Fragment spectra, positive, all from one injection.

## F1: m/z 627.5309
91.0539=30 (C7H7+)
93.0695=18 (C7H9+)
95.0852=45 (C7H11+)
97.1009=14 (C7H13+)
105.0697=26 (C8H9+)
107.0853=11 (C8H11+)
109.1010=26 (C8H13+)
111.1165=7 (C8H15+)
117.0697=11 (C9H9+)
119.0854=34 (C9H11+)
121.1011=13 (C9H13+)
123.1167=12 (C9H15+)
131.0854=13 (C10H11+)
133.1012=25 (C10H13+)
135.1166=6 (C10H15+)
145.1011=8 (C11H13+)
147.1168=12 (C11H15+)
157.1011=7 (C12H13+)
203.1792=23 (C15H23+)
341.3047=100 (C21H41O3+)
395.3153=10 (C24H43O4+)
627.5343=20 (precursor)
Annotation?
C41H71O4+; most likely C41H72O5 as [M+H-H2O]+. No structure assigned. Class: Glycerolipids. Estimated probability 0.95. Observed at 56.6 min.

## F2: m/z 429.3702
149.0962=4 (C10H13O+)
163.1118=17 (C11H15O+)
165.0909=89 (C10H13O2+)
175.1118=5 (C12H15O+)
177.0909=6 (C11H13O2+)
191.1067=8 (C12H15O2+)
201.1275=3
205.1222=11 (C13H17O2+)
219.1381=10 (C14H19O2+)
233.1535=6 (C15H21O2+)
247.1691=4 (C16H23O2+)
261.1850=3
275.2005=4 (C18H27O2+)
289.2162=4 (C19H29O2+)
303.2319=5 (C20H31O2+)
317.2474=4 (C21H33O2+)
373.3104=3
401.3417=7 (C27H45O2+)
411.3623=5 (C29H47O+)
429.3725=100 (precursor)
What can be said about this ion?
Ion formula C29H49O2+; adduct and structure open. Class: Prenol lipids. Estimated probability 0.99. Observed at 56.8 min.

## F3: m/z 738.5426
91.0539=3
95.0853=3
119.0855=5 (C9H11+)
121.1011=4
129.0546=5 (C6H9O3+)
131.0855=3
133.1012=5 (C10H13+)
203.1794=12 (C15H23+)
269.2265=6 (C20H29+)
280.2998=8 (C19H38N+)
361.2737=100 (C23H37O3+)
378.2769=31
Identity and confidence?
Ion formula C42H77NO7P+; adduct and structure open. Class: Glycerophospholipids. Estimated probability 1.00. Observed at 56.8 min.

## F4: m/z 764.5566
91.0538=9 (C7H7+)
93.0695=9 (C7H9+)
95.0852=11 (C7H11+)
105.0696=8 (C8H9+)
107.0853=7 (C8H11+)
109.1010=5 (C8H13+)
119.0853=10 (C9H11+)
121.1010=8 (C9H13+)
131.0854=7 (C10H11+)
133.1011=9 (C10H13+)
135.1168=5 (C10H15+)
145.1010=5 (C11H13+)
147.1167=5 (C11H15+)
184.0730=61 (C5H15NO4P+)
185.0768=14
186.0775=12
280.2997=16 (C19H38N+)
306.3154=6 (C21H40N+)
361.2736=17 (C23H37O3+)
378.2766=21
387.2891=100 (C25H39O3+)
404.2921=7
What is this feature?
ether phosphatidylcholine; PC O-36:6; C44H78NO7P; [M+H]+. Observed at 57.2 min.

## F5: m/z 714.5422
93.0696=4 (C7H9+)
95.0853=13 (C7H11+)
97.1009=4
107.0853=4
109.1010=9 (C8H13+)
119.0854=3
121.1011=5 (C9H13+)
123.1168=6 (C9H15+)
133.1012=5 (C10H13+)
135.1169=4
147.1168=4
161.1324=3
263.2368=4 (C18H31O+)
280.2998=27 (C19H38N+)
337.2737=100 (C21H37O3+)
378.2769=17
What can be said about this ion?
Ion formula C40H77NO7P+; adduct and structure open. Class: Glycerophospholipids. Estimated probability 0.99. Observed at 57.3 min.

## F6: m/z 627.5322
91.0538=39 (C7H7+)
93.0696=22 (C7H9+)
95.0852=55 (C7H11+)
97.1008=15 (C7H13+)
105.0696=32 (C8H9+)
107.0852=13 (C8H11+)
109.1009=31 (C8H13+)
117.0697=14 (C9H9+)
119.0853=43 (C9H11+)
121.1009=15 (C9H13+)
123.1167=17 (C9H15+)
131.0854=13 (C10H11+)
133.1010=30 (C10H13+)
137.1323=8 (C10H17+)
145.1011=9 (C11H13+)
147.1167=14 (C11H15+)
157.1010=8 (C12H13+)
171.1168=9 (C13H15+)
203.1790=22 (C15H23+)
341.3046=100 (C21H41O3+)
395.3153=9 (C24H43O4+)
627.5346=18 (precursor)
Which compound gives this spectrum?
C41H71O4+; most likely C41H72O5 as [M+H-H2O]+. No structure assigned. Class: Glycerolipids. Estimated probability 0.95. Observed at 57.6 min.

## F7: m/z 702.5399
95.0853=5 (C7H11+)
109.1010=3
121.1011=3
135.1168=3
265.2525=4
266.2842=10 (C18H36N+)
313.2736=28 (C19H37O3+)
339.2893=100 (C21H39O3+)
364.2610=15
390.2769=4 (C20H41NO4P+)
What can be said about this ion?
C39H77NO7P+; most likely C39H76NO7P as [M+H]+. No structure assigned. Class: Glycerophospholipids. Estimated probability 0.97. Observed at 57.7 min.

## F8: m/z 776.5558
164.0081=5
184.0731=100 (C5H15NO4P+)
185.0768=18
186.0775=6
385.2734=22 (C25H37O3+)
392.2913=5 (C20H43NO4P+)
732.5020=7
733.5059=7
Which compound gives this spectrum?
Ion formula C45H79NO7P+; adduct and structure open. Estimated probability 0.99. Observed at 58.2 min.

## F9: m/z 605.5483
93.0695=12 (C7H9+)
95.0852=86 (C7H11+)
97.1009=40 (C7H13+)
107.0853=11 (C8H11+)
109.1009=60 (C8H13+)
111.1166=24 (C8H15+)
121.1010=32 (C9H13+)
123.1167=29 (C9H15+)
125.1321=4 (C9H17+)
135.1167=33 (C10H15+)
137.1324=13 (C10H17+)
149.1323=18 (C11H17+)
151.1481=8 (C11H19+)
153.1273=4 (C10H17O+)
163.1478=7 (C12H19+)
165.1635=7 (C12H21+)
247.2419=14 (C18H31+)
249.2578=4 (C18H33+)
264.2684=17
265.2528=28 (C18H33O+)
267.2682=9 (C18H35O+)
605.5502=100 (precursor)
What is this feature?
C39H73O4+; most likely C39H74O5 as [M+H-H2O]+. No structure assigned. Class: Glycerolipids. Estimated probability 0.95. Observed at 58.7 min.

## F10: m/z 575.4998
91.0539=7 (C7H7+)
93.0696=16 (C7H9+)
95.0853=100 (C7H11+)
97.1009=18 (C7H13+)
107.0854=15 (C8H11+)
109.1010=68 (C8H13+)
119.0855=9 (C9H11+)
121.1011=22 (C9H13+)
123.1167=40 (C9H15+)
133.1012=14 (C10H13+)
135.1168=16 (C10H15+)
137.1324=19 (C10H17+)
147.1168=12 (C11H15+)
149.1325=12 (C11H17+)
151.1481=8 (C11H19+)
161.1324=12 (C12H17+)
163.1481=10 (C12H19+)
175.1479=11 (C13H19+)
245.2264=9 (C18H29+)
263.2369=35 (C18H31O+)
313.2735=8 (C19H37O3+)
575.5038=25 (precursor)
Which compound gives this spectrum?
C37H67O4+; most likely C37H68O5 as [M+H-H2O]+. No structure assigned. Class: Glycerolipids. Estimated probability 0.95. Observed at 59.0 min.

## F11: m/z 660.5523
91.0539=9 (C7H7+)
93.0695=10 (C7H9+)
95.0852=14 (C7H11+)
105.0698=9 (C8H9+)
109.1009=11 (C8H13+)
119.0853=11 (C9H11+)
121.1012=18 (C9H13+)
131.0856=13 (C10H11+)
133.1010=13 (C10H13+)
135.1167=13 (C10H15+)
159.1170=8 (C12H15+)
161.1324=8 (C12H17+)
171.1166=8 (C13H15+)
175.1483=8 (C13H19+)
201.1633=11 (C15H21+)
203.1792=19 (C15H23+)
269.2258=17 (C20H29+)
287.2369=13 (C20H31O+)
313.2735=43 (C19H37O3+)
339.2892=100 (C21H39O3+)
361.2737=10 (C23H37O3+)
387.2896=23 (C25H39O3+)
What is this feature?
Level 3: DG 38:5 | C41H70O5 | [M+NH4]+. Observed at 59.1 min.

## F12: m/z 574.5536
250.2528=11 (C17H32N+)
262.2527=100 (C18H32N+)
280.2633=19 (C18H34NO+)
574.5552=6 (precursor)
Identity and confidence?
Ion formula C38H72NO2+; adduct and structure open. Class: Fatty Acyls. Estimated probability 1.00. Observed at 59.2 min.

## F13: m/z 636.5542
95.0849=7 (C7H11+)
97.1012=7 (C7H13+)
109.1009=6 (C8H13+)
135.1157=5 (C10H15+)
136.9038=4
142.0234=4
149.1329=4 (C11H17+)
151.1492=5
158.0938=4
163.1480=6 (C12H19+)
184.0709=7
263.2357=6 (C18H31O+)
265.2521=8 (C18H33O+)
283.2631=20 (C18H35O2+)
309.2785=19 (C20H37O2+)
337.2734=79 (C21H37O3+)
339.2890=100 (C21H39O3+)
432.7508=4
479.6509=4
592.1360=4
601.5181=37 (C39H69O4+)
612.8063=4
Best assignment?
Lipid: DG 18:1_18:2 (C39H70O5, [M+NH4]+). Observed at 59.3 min.

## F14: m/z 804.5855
91.0538=11 (C7H7+)
93.0695=11 (C7H9+)
95.0852=10 (C7H11+)
105.0696=7 (C8H9+)
107.0853=8 (C8H11+)
109.1010=5 (C8H13+)
117.0697=7 (C9H9+)
119.0853=10 (C9H11+)
121.1011=9 (C9H13+)
131.0854=11 (C10H11+)
133.1011=9 (C10H13+)
135.1167=5 (C10H15+)
145.1011=8 (C11H13+)
147.1168=5 (C11H15+)
159.1167=7 (C12H15+)
171.1166=5 (C13H15+)
173.1323=4 (C13H17+)
184.0730=14 (C5H15NO4P+)
198.0887=5 (C6H17NO4P+)
294.3152=21 (C20H40N+)
392.2920=33
413.3049=100 (C27H41O3+)
What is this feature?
Ion formula C47H83NO7P+; adduct and structure open. Class: Glycerophospholipids. Estimated probability 0.98. Observed at 59.5 min.

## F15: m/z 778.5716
91.0539=5 (C7H7+)
93.0695=5 (C7H9+)
95.0853=5 (C7H11+)
105.0697=4 (C8H9+)
107.0853=4 (C8H11+)
119.0854=6 (C9H11+)
121.1011=4 (C9H13+)
131.0855=4
133.1012=5 (C10H13+)
145.1012=3
294.3153=14 (C20H40N+)
387.2893=100 (C25H39O3+)
392.2921=23
What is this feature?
Ion formula C45H81NO7P+; adduct and structure open. Class: Glycerophospholipids. Estimated probability 1.00. Observed at 59.7 min.

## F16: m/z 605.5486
91.0539=3
93.0696=23 (C7H9+)
95.0853=100 (C7H11+)
97.1009=43 (C7H13+)
107.0853=17 (C8H11+)
109.1010=61 (C8H13+)
111.0802=3
111.1167=20 (C8H15+)
121.1011=43 (C9H13+)
123.1167=27 (C9H15+)
135.1168=38 (C10H15+)
137.1325=10 (C10H17+)
149.1325=18 (C11H17+)
151.1482=5 (C11H19+)
153.1273=3
163.1481=5 (C12H19+)
165.1635=4 (C12H21+)
247.2423=7 (C18H31+)
264.2686=25
265.2691=10
282.2783=4
605.5508=9 (precursor)
What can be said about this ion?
C39H73O4+; most likely C39H74O5 as [M+H-H2O]+. No structure assigned. Class: Glycerolipids. Estimated probability 0.93. Observed at 59.8 min.

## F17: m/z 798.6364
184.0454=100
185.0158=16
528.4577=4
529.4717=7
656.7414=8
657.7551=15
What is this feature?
Unassigned. Observed at 59.8 min.

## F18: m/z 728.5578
95.0853=5 (C7H11+)
109.1010=3
294.3154=10 (C20H40N+)
337.2738=100 (C21H37O3+)
339.2892=8 (C21H39O3+)
392.2923=17
What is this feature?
C41H79NO7P+; most likely C41H78NO7P as [M+H]+. No structure assigned. Class: Glycerophospholipids. Estimated probability 1.00. Observed at 60.2 min.

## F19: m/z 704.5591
184.0734=14 (C5H15NO4P+)
257.2478=5 (C16H33O2+)
294.3157=8 (C20H40N+)
313.2737=100 (C19H37O3+)
314.2774=9
392.2926=17 (C20H43NO4P+)
What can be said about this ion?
PE O-34:1, C39H78NO7P, [M+H]+ (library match). Only the total of carbons and double bonds is known. Observed at 60.4 min.

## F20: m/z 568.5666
95.0852=6 (C7H11+)
109.1011=5 (C8H13+)
238.2530=6 (C16H32N+)
254.2842=7 (C17H36N+)
256.2633=14 (C16H34NO+)
266.2841=35 (C18H36N+)
284.2946=100 (C18H38NO+)
302.3051=14 (C18H40NO2+)
312.3260=3 (C20H42NO+)
532.5445=5 (C36H70NO+)
550.5558=16 (C36H72NO2+)
Which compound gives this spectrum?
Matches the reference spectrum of Cer 36:0;O2: C36H73NO3, ion [M+H]+. Observed at 60.4 min.

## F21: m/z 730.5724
93.0695=4
95.0852=15 (C7H11+)
97.1009=9 (C7H13+)
107.0853=4 (C8H11+)
109.1009=10 (C8H13+)
111.1167=5 (C8H15+)
121.1010=10 (C9H13+)
123.1166=4 (C9H15+)
135.1167=11 (C10H15+)
149.1323=7 (C11H17+)
163.1480=3
184.0730=16 (C5H15NO4P+)
247.2420=3
265.2524=5 (C18H33O+)
266.2839=8 (C18H36N+)
294.3153=31 (C20H40N+)
313.2733=4 (C19H37O3+)
339.2892=100 (C21H39O3+)
364.2609=4
367.3204=26 (C23H43O3+)
392.2921=15
Which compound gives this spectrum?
Ion formula C41H81NO7P+; adduct and structure open. Class: Glycerophospholipids. Estimated probability 1.00. Observed at 60.6 min.

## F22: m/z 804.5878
91.0539=6 (C7H7+)
93.0695=6 (C7H9+)
95.0852=4 (C7H11+)
105.0697=5 (C8H9+)
107.0853=4
117.0698=4
119.0855=5 (C9H11+)
120.9660=9
124.9997=8 (C2H6O4P+)
131.0854=5 (C10H11+)
133.1011=4
164.0082=5
184.0731=100 (C5H15NO4P+)
185.0768=10
322.3466=13 (C22H44N+)
385.2735=15 (C25H37O3+)
420.3239=5
What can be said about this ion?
Ion formula C47H83NO7P+; adduct and structure open. Class: Glycerophospholipids. Estimated probability 1.00. Observed at 60.7 min.

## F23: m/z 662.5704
91.0538=21 (C7H7+)
93.0695=19 (C7H9+)
95.0852=47 (C7H11+)
105.0697=24 (C8H9+)
107.0855=14 (C8H11+)
109.1010=22 (C8H13+)
117.0697=10 (C9H9+)
119.0854=32 (C9H11+)
121.1011=27 (C9H13+)
131.0854=12 (C10H11+)
133.1010=26 (C10H13+)
135.1168=11 (C10H15+)
145.1015=16 (C11H13+)
147.1162=12 (C11H15+)
161.1323=13 (C12H17+)
184.0732=38 (C9H12O4+•)
203.1796=11 (C15H23+)
217.1947=11 (C16H25+)
297.2590=14
313.2734=100 (C19H37O3+)
315.2680=33 (C22H35O+)
389.3050=36 (C25H41O3+)
Best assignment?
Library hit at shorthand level: DG 16:0_22:4 | C41H72O5 | [M+NH4]+. Chain lengths come from the fragments; sn-positions and double-bond positions are open. Belongs to diacylglycerol. Observed at 60.9 min.

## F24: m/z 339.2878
93.0695=21 (C7H9+)
95.0852=65 (C7H11+)
97.0645=10 (C6H9O+)
97.1009=47 (C7H13+)
107.0853=23 (C8H11+)
109.1009=40 (C8H13+)
111.0802=9 (C7H11O+)
111.1167=18 (C8H15+)
121.1011=50 (C9H13+)
123.1167=15 (C9H15+)
125.0959=9 (C8H13O+)
135.1167=48 (C10H15+)
137.1324=5 (C10H17+)
139.1117=8 (C9H15O+)
149.1324=22 (C11H17+)
151.1481=4 (C11H19+)
153.1273=6 (C10H17O+)
163.1479=10 (C12H19+)
177.1636=5 (C13H21+)
247.2417=9 (C18H31+)
265.2523=8 (C18H33O+)
339.2892=100 (precursor)
Identity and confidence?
Ion formula C21H39O3+; adduct and structure open. May be an in-source fragment. Estimated probability 1.00. Observed at 60.9 min.

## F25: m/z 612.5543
95.0852=10 (C7H11+)
97.1009=5 (C7H13+)
109.1010=7 (C8H13+)
121.1010=5 (C9H13+)
123.1162=3
135.1168=5 (C10H15+)
239.2371=6 (C16H31O+)
247.2415=4
257.2459=4 (C16H33O2+)
264.2682=69 (C18H34N+)
265.2521=8 (C18H33O+)
313.2733=100 (C19H37O3+)
339.2892=95 (C21H39O3+)
357.0695=5
577.5186=50 (C37H69O4+)
594.5795=5
612.5536=31 (precursor)
Annotation?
Ion formula C37H74NO5+; adduct and structure open. Class: Glycerolipids. Estimated probability 1.00. Observed at 60.9 min.

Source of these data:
Sample origin: Papio anubis
Acquired on: LTQ Orbitrap Velos (Thermo Scientific)
Material: fetal cardiac tissue
Data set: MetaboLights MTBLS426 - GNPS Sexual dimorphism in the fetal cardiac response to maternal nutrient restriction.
Keywords: Papio anubis
Repository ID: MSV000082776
